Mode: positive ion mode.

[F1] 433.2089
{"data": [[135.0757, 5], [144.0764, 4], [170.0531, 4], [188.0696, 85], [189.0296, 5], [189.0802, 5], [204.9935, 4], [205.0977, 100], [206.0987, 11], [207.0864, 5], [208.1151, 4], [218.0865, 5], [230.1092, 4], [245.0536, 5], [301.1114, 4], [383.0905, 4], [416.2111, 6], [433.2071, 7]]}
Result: Composition C19H30N4NaO6+; not identified further. This ion alone may not settle the call. Estimated probability 0.91. Elutes at 1.3 min.

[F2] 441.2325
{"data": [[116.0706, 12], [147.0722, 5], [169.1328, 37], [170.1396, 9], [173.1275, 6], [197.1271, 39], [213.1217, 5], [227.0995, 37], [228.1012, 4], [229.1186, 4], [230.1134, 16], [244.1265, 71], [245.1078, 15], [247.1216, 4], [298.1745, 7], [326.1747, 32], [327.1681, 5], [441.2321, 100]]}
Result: Likely formula C20H32N4O7 ([M+H]+, ion C20H33N4O7+). Estimated probability 0.94. Elutes at 1.9 min.
Structure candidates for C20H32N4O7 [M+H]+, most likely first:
  0.14 CC(C)C(NC(=O)C1CCCN1)C(=O)NC(CCC(=O)O)C(=O)N1CCCC1C(=O)O (in silico)
  0.86 other

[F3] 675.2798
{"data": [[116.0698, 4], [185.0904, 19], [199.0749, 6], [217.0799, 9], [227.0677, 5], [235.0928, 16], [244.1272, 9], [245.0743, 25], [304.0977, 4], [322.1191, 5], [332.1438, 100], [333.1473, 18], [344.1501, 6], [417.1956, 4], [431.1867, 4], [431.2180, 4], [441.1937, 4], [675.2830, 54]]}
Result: Likely formula C27H42N6O14 ([M+H]+, ion C27H43N6O14+). Estimated probability 0.94. Elutes at 1.9 min.

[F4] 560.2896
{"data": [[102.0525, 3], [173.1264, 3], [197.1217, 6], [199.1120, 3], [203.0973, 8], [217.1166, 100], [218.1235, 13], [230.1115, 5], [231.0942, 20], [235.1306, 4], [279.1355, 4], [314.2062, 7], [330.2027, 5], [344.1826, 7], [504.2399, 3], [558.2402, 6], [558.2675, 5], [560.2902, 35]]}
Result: Likely formula C24H41N5O10 ([M+H]+, ion C24H42N5O10+). Estimated probability 0.92. Elutes at 2.3 min.
Structure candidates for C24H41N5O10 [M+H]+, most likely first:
  0.12 CCC(C)C(NC(=O)C(CCC(=O)O)NC(=O)C(N)C(C)O)C(=O)N1CCCC1C(=O)NC(C(=O)O)C(C)O (in silico)
  0.07 CC(C)CC(NC(=O)C(CCC(=O)O)NC(=O)C(N)C(C)O)C(=O)N1CCCC1C(=O)NC(C(=O)O)C(C)O (in silico)
  0.81 other

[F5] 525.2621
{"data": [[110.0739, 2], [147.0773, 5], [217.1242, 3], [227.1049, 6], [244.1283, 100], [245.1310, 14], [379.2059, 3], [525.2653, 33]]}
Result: Composition C23H37N6O8+; not identified further. Likely class: Polypeptides. Estimated probability 0.93. Elutes at 2.4 min.

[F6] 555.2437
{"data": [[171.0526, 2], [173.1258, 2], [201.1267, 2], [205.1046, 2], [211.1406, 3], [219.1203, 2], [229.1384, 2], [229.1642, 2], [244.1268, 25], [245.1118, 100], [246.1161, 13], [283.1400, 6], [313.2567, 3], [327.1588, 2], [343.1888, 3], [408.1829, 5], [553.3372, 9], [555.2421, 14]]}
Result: Likely formula C28H34N4O8 ([M+H]+, ion C28H35N4O8+). Estimated probability 0.94. Elutes at 2.5 min.
Structure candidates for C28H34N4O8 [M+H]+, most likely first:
  0.20 NC(Cc1ccccc1)C(=O)NC(Cc1ccc(O)cc1)C(=O)N1CCCC1C(=O)NC(CCC(=O)O)C(=O)O (in silico)
  0.03 NC(Cc1ccc(O)cc1)C(=O)NC(Cc1ccccc1)C(=O)N1CCCC1C(=O)NC(CCC(=O)O)C(=O)O (in silico)
  0.77 other

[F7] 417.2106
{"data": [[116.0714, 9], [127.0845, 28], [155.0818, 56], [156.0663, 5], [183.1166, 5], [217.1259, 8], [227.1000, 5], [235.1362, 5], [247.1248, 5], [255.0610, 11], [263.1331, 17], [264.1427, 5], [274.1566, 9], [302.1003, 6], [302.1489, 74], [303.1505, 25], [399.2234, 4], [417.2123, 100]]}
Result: Likely formula C21H28N4O5 ([M+H]+, ion C21H29N4O5+). Estimated probability 0.95. Elutes at 2.6 min.
Structure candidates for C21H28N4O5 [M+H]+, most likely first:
  0.16 NCC(=O)N1CCCC1C(=O)NC(Cc1ccccc1)C(=O)N1CCCC1C(=O)O (in silico)
  0.84 other

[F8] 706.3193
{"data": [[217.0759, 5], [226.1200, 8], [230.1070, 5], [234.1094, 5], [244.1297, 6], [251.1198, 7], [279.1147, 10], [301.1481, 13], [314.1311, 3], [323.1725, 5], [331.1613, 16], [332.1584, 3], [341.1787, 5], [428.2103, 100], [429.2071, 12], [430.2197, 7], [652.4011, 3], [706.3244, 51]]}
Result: Likely formula C32H47N7O9S ([M+H]+, ion C32H48N7O9S+). Likely class: Polypeptides. Estimated probability 0.91. Elutes at 2.7 min.
Structure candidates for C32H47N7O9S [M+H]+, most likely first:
  0.21 CSCCC(N)C(=O)NC(Cc1ccccc1)C(=O)N1CCCC1C(=O)N1CCCC1C(=O)NC(CCC(N)=O)C(=O)NC(CO)C(=O)O (in silico)
  0.79 other

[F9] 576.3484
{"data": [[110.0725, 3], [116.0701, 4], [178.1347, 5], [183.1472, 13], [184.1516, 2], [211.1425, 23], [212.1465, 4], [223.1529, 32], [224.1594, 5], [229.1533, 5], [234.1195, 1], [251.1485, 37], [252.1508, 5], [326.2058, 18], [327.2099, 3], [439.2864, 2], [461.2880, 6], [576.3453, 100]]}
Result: Likely formula C28H45N7O6 ([M+H]+, ion C28H46N7O6+). Likely class: Polypeptides. Estimated probability 0.99. Elutes at 2.7 min.
Structure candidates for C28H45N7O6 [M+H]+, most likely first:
  0.13 CC(C)CC(NC(=O)C1CCCN1C(=O)C(CC(C)C)NC(=O)C(N)Cc1cnc[nH]1)C(=O)N1CCCC1C(=O)O
  0.04 CCC(C)C(NC(=O)C1CCCN1C(=O)C(NC(=O)C(N)Cc1cnc[nH]1)C(C)CC)C(=O)N1CCCC1C(=O)O (in silico)
  0.03 CCC(C)C(NC(=O)C(N)Cc1cnc[nH]1)C(=O)N1CCCC1C(=O)NC(CC(C)C)C(=O)N1CCCC1C(=O)O (in silico)
  0.80 other

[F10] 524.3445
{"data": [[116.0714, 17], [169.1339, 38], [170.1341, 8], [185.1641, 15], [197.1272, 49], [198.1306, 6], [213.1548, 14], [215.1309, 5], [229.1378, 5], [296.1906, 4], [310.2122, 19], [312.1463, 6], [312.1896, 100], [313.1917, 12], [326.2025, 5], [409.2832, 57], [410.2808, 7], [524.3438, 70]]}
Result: Likely formula C26H45N5O6 ([M+H]+, ion C26H46N5O6+). Estimated probability 0.94. Elutes at 3.0 min.
Structure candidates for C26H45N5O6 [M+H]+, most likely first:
  0.45 CC(C)CC(NC(=O)C(N)C(C)C)C(=O)N1CCCC1C(=O)NC(C(=O)N1CCCC1C(=O)O)C(C)C
  0.05 CCC(C)C(NC(=O)C(N)C(C)C)C(=O)N1CCCC1C(=O)NC(C(=O)N1CCCC1C(=O)O)C(C)C (in silico)
  0.50 other

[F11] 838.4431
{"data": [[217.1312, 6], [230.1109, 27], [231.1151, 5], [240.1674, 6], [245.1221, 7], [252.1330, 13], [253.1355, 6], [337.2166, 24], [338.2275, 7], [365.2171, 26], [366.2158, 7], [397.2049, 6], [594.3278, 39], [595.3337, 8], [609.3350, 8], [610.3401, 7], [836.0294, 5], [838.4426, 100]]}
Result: Likely formula C41H59N9O10 ([M+H]+, ion C41H60N9O10+). Estimated probability 0.93. Elutes at 3.0 min.
Structure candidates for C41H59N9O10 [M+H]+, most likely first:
  0.52 CCC(C)C(NC(=O)C1CCCN1C(=O)CNC(=O)C1CCCN1C(=O)C(Cc1ccccc1)NC(=O)C1CCCN1)C(=O)N1CCCC1C(=O)NC(CC(N)=O)C(=O)O
  0.05 CC(C)CC(NC(=O)C1CCCN1C(=O)CNC(=O)C1CCCN1C(=O)C(Cc1ccccc1)NC(=O)C1CCCN1)C(=O)N1CCCC1C(=O)NC(CC(N)=O)C(=O)O (in silico)
  0.43 other

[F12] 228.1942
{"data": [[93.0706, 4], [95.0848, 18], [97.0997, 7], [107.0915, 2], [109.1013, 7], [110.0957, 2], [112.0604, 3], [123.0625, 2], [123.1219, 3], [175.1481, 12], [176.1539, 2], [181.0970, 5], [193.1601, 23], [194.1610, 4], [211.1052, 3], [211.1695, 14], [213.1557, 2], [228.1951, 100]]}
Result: Composition C13H26NO2+; not identified further. Estimated probability 0.97. Elutes at 4.5 min.

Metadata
Mass spectrometer: maXis
This injection: run type: blank
Project: Staphylococcus healthy skin isolates
